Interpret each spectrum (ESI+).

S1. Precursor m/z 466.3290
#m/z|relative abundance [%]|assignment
58.065|2|
69.070|3|
70.065|2|
81.070|2|
83.086|2|
84.081|10|C5H10N+
98.984|3|
155.011|6|C3H8O5P+
294.316|100|C20H40N+ loss of C3H9O6P
295.318|2|
312.326|41|C20H42NO+ loss of C3H7O5P
392.292|6|C20H43NO4P+ loss of C3H6O2
448.318|17|C23H47NO5P+ loss of H2O
466.329|17|C23H49NO6P+ precursor
-> C23H49NO6P+; most likely C23H48NO6P as [M+H]+. No structure assigned. tR 7.1 min.

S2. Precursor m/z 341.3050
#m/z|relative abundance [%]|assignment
55.055|3|C4H7+
57.034|7|C3H5O+
57.070|33|C4H9+
67.055|5|C5H7+
69.070|5|C5H9+
71.086|29|C5H11+
81.070|9|C6H9+
83.086|7|C6H11+
85.101|17|C6H13+
95.086|15|C7H11+
97.101|7|C7H13+
109.101|6|C8H13+
111.117|3|C8H15+
341.305|100|C21H41O3+ precursor
-> Composition C21H41O3+; not identified further. Class: Glycerolipids. tR 7.1 min.

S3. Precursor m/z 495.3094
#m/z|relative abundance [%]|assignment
57.070|29|C4H9+
62.060|59|
69.070|11|C5H9+
71.086|25|C5H11+
81.070|16|C6H9+
83.086|16|C6H11+
85.101|19|C6H13+
95.086|18|C7H11+
97.101|20|C7H13+
98.984|36|H4O4P+
109.101|11|C8H13+
155.010|63|C3H8O5P+
173.021|20|C3H10O6P+
341.305|100|C21H41O3+ loss of C3H7O5P
-> Composition C24H48O8P+; not identified further. tR 7.2 min.

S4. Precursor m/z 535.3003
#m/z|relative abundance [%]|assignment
57.070|10|C4H9+
62.060|6|
69.070|5|C5H9+
71.086|8|C5H11+
81.070|6|C6H9+
85.101|7|C6H13+
95.085|6|C7H11+
176.992|46|C3H7NaO5P+
195.003|100|C3H9NaO6P+
269.039|5|
341.305|54|C21H41O3+ loss of C3H8NaO6P
394.339|10|
443.250|12|
535.301|49|C24H49NaO9P+ precursor
-> Lipid LPG 18:0 (C24H49O9P, [M+Na]+); chains and positions are not fixed. tR 7.2 min.

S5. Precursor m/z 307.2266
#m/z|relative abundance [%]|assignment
69.070|9|C5H9+
81.070|15|C6H9+
93.070|8|C7H9+
95.085|13|C7H11+
97.065|11|C6H9O+
105.070|9|C8H9+
109.065|70|C7H9O+ loss of C12H22O2
119.085|9|C9H11+ loss of C10H20O3
121.101|9|C9H13+ loss of C10H18O3
133.102|7|C10H13+ loss of C9H18O3
165.127|42|C11H17O+ loss of C8H14O2
251.164|30|
289.216|18|C19H29O2+ loss of H2O
307.227|100|C19H31O3+ precursor
-> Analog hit: FA 18:3;O2 | [M+H-H2O]+ | delta +14.0157 | +CH2. Ion formula C19H31O3+. The scaffold is a hypothesis. tR 7.2 min.

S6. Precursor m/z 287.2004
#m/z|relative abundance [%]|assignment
91.054|13|C7H7+ loss of C12H20O2
95.086|11|C7H11+ loss of C12H16O2
107.086|9|C8H11+ loss of C11H16O2
117.070|20|C9H9+ loss of C10H18O2
119.086|10|C9H11+ loss of C10H16O2
131.086|18|C10H11+ loss of C9H16O2
145.101|15|C11H13+ loss of C8H14O2
159.117|11|C12H15+ loss of C7H12O2
171.117|9|C13H15+ loss of C6H12O2
173.133|11|C13H17+ loss of C6H10O2
227.179|18|C17H23+ loss of C2H4O2
251.181|9|
269.190|15|C19H25O+ loss of H2O
287.200|100|C19H27O2+ precursor
-> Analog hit: FA 20:5;O | [M+H-H2O]+ | delta -14.0157 | -CH2. That gives C19H27O2+. Treat the relationship as a lead only. tR 7.2 min.

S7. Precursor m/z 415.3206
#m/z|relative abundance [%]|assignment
60.081|7|
81.070|8|C6H9+
85.029|75|C4H5O2+
86.032|16|
95.086|9|C7H11+
119.086|100|C9H11+
145.101|8|C11H13+
173.096|15|C12H13O+
187.111|19|C13H15O+
191.107|19|C12H15O2+
369.317|8|
379.299|18|C27H39O+ loss of 2 H2O
397.310|33|C27H41O2+ loss of H2O
415.315|12|
-> Composition C27H43O3+; not identified further. tR 7.2 min.

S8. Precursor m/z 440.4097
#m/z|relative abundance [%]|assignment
57.070|5|C4H9+
62.060|19|C2H8NO+
81.070|4|C6H9+
83.086|3|
84.081|5|C5H10N+
85.065|9|C5H9O+
102.091|22|C5H12NO+
123.117|5|C9H15+
283.263|60|C18H35O2+ loss of C9H19NO
300.289|13|C18H38NO2+ loss of C9H16O
340.321|83|C21H42NO2+ loss of C6H12O
384.349|2|
424.322|3|
440.410|100|C27H54NO3+ precursor
-> C27H54NO3+; most likely C27H53NO3 as [M+H]+. No structure assigned. Class: Fatty Acyls. tR 7.2 min.
Chance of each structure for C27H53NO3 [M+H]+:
- CCCCCCCCCCCCCCCC(=O)OCCN1C(C)(C)CC(O)CC1(C)C (in silico) (0.20)
- something else (0.80)

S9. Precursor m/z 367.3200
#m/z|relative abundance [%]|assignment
55.055|29|C4H7+
57.034|13|C3H5O+
57.070|15|C4H9+
67.055|20|C5H7+
69.070|52|C5H9+
71.086|10|C5H11+
81.070|41|C6H9+
83.086|35|C6H11+
95.085|33|C7H11+
97.101|23|C7H13+
109.101|15|C8H13+
121.101|10|C9H13+
135.117|10|C10H15+
367.321|100|C23H43O3+ precursor
-> Composition C23H43O3+; not identified further. tR 7.3 min.

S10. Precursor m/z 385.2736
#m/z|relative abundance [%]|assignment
67.055|54|C5H7+
79.054|47|C6H7+
81.070|44|C6H9+
91.054|53|C7H7+
93.070|60|C7H9+
95.086|32|C7H11+
105.070|34|C8H9+
107.085|30|C8H11+
117.070|28|C9H9+
119.085|33|C9H11+
129.055|48|C6H9O3+
131.085|38|C10H11+
293.226|34|C22H29+ loss of C3H8O3
385.273|100|C25H37O3+ precursor
-> Composition C25H37O3+; not identified further. tR 7.3 min.

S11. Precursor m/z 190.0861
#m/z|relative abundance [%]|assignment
65.039|5|C5H5+ loss of C6H7NO2
93.033|1|
111.044|1|
121.028|15|C7H5O2+ loss of C4H7N
139.039|1|
149.034|1|
162.055|100|C9H8NO2+ loss of C2H4
190.086|54|C11H12NO2+ precursor
-> C11H12NO2+; most likely C11H11NO2 as [M+H]+. No structure assigned. tR 7.3 min.

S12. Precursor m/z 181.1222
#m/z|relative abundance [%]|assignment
81.070|3|C6H9+ loss of C5H8O2
93.070|11|C7H9+ loss of C4H8O2
95.085|10|C7H11+ loss of C4H6O2
97.065|4|C6H9O+ loss of C5H8O
107.085|11|C8H11+ loss of C3H6O2
111.044|7|C6H7O2+ loss of C5H10
111.080|5|C7H11O+ loss of C4H6O
125.060|40|C7H9O2+ loss of C4H8
135.080|4|C9H11O+ loss of C2H6O
135.117|14|C10H15+ loss of CH2O2
145.101|9|C11H13+ loss of 2 H2O
153.127|5|C10H17O+ loss of CO
163.112|11|C11H15O+ loss of H2O
181.122|100|C11H17O2+ precursor
-> C11H17O2+; most likely C11H16O2 as [M+H]+. No structure assigned. tR 7.3 min.

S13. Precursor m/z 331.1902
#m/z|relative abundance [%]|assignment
131.085|11|C10H11+
143.086|20|C11H11+ loss of C9H16O4
145.101|12|C11H13+ loss of C9H14O4
157.101|32|C12H13+ loss of C8H14O4
163.076|12|C10H11O2+ loss of C10H16O2
187.075|11|C12H11O2+ loss of C8H16O2
215.106|12|C14H15O2+ loss of C6H12O2
239.142|16|
267.138|33|C18H19O2+ loss of C2H8O2
285.149|100|C18H21O3+ loss of C2H6O
285.184|15|
303.159|88|C18H23O4+ loss of C2H4
313.180|52|C20H25O3+ loss of H2O
331.190|16|C20H27O4+ precursor
-> Composition C20H27O4+; not identified further. tR 7.3 min.

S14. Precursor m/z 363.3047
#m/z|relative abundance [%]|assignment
57.070|4|C4H9+
86.060|5|
90.977|5|
157.101|16|C12H13+
159.117|4|C12H15+
183.117|4|C14H15+ loss of C13H24
195.117|12|C15H15+ loss of C12H24
197.132|4|C15H17+ loss of C12H22
209.132|12|C16H17+ loss of C11H22
211.148|6|C16H19+ loss of C11H20
223.148|13|C17H19+ loss of C10H20
250.171|7|C19H22+•
251.180|4|C19H23+ loss of C8H16
363.305|100|C27H39+ precursor
-> Composition C27H39+; not identified further. tR 7.3 min.

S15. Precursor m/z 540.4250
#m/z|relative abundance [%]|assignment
62.060|3|
81.070|15|C6H9+
84.081|8|C5H10N+
95.086|4|C7H11+
102.091|34|C5H12NO+
123.117|38|C9H15+
144.081|4|
283.263|51|C18H35O2+
300.290|4|C18H38NO2+
340.321|100|C21H42NO2+
341.327|3|
354.315|3|
366.334|3|
540.426|33|C31H58NO6+ precursor
-> C31H58NO6+; most likely C31H57NO6 as [M+H]+. No structure assigned. tR 7.4 min.
Chance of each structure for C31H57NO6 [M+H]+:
- CCCCCCCCCCCCCCCC(=O)OCCN1C(C)(C)CC(OC(=O)CCC(=O)O)CC1(C)C (in silico) (0.23)
- something else (0.77)

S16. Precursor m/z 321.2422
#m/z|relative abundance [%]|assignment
71.049|3|C4H7O+
81.070|4|C6H9+
93.070|3|
95.086|6|C7H11+
109.065|5|C7H9O+
109.101|3|
121.101|3|
123.080|15|C8H11O+ loss of C12H22O2
151.112|81|C10H15O+ loss of C10H18O2
165.127|3|
179.143|42|C12H19O+ loss of C8H14O2
265.180|11|C16H25O3+ loss of C4H8
303.232|6|C20H31O2+ loss of H2O
321.242|100|C20H33O3+ precursor
-> Composition C20H33O3+; not identified further. tR 7.4 min.

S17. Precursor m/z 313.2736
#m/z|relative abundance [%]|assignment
55.055|15|C4H7+
57.034|28|C3H5O+
57.070|21|C4H9+
67.055|37|C5H7+
69.070|36|C5H9+
71.049|12|C4H7O+
71.086|10|C5H11+
81.070|71|C6H9+
83.086|46|C6H11+
95.086|100|C7H11+
97.101|28|C7H13+
109.101|60|C8H13+
123.117|21|C9H15+ loss of C10H22O3
313.274|12|C19H37O3+ precursor
-> C19H37O3+; most likely C19H36O3 as [M+H]+. No structure assigned. Class: Fatty Acyls. tR 7.4 min.

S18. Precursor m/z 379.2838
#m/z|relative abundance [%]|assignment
69.070|23|C5H9+
81.070|13|C6H9+
93.070|13|C7H9+
95.086|10|C7H11+
101.096|9|C6H13O+
107.086|18|C8H11+
121.101|10|C9H13+
135.080|17|C9H11O+
147.117|10|C11H15+
165.091|10|C10H13O2+
177.127|22|C12H17O+
209.154|14|C13H21O2+ loss of C10H18O2
347.258|100|C22H35O3+ loss of CH4O
379.283|16|C23H39O4+ precursor
-> Composition C23H39O4+; not identified further. tR 7.4 min.

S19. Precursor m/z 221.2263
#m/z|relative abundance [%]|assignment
55.055|9|C4H7+ loss of C12H22
57.070|4|C4H9+ loss of C12H20
67.055|39|C5H7+ loss of C11H22
69.070|12|C5H9+ loss of C11H20
79.055|4|
81.070|92|C6H9+ loss of C10H20
83.086|17|C6H11+ loss of C10H18
90.976|5|
95.086|100|C7H11+ loss of C9H18
97.101|5|C7H13+ loss of C9H16
109.101|41|C8H13+ loss of C8H16
123.117|13|C9H15+ loss of C7H14
137.132|4|C10H17+ loss of C6H12
221.226|11|C16H29+ precursor
-> Composition C16H29+; not identified further. tR 7.4 min.

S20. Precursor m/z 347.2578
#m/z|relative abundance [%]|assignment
69.070|3|C5H9+
81.070|3|C6H9+
93.070|3|C7H9+
97.065|4|C6H9O+
107.085|3|C8H11+
119.085|3|C9H11+
135.080|39|C9H11O+
147.116|3|
149.096|4|C10H13O+ loss of C12H22O2
177.127|42|C12H17O+ loss of C10H18O2
191.142|6|C13H19O+ loss of C9H16O2
291.195|6|C18H27O3+ loss of C4H8
329.247|3|C22H33O2+ loss of H2O
347.258|100|C22H35O3+ precursor
-> Composition C22H35O3+; not identified further. tR 7.4 min.

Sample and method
Source given for the study: environmental samples
MS platform: Q Exactive
Preparation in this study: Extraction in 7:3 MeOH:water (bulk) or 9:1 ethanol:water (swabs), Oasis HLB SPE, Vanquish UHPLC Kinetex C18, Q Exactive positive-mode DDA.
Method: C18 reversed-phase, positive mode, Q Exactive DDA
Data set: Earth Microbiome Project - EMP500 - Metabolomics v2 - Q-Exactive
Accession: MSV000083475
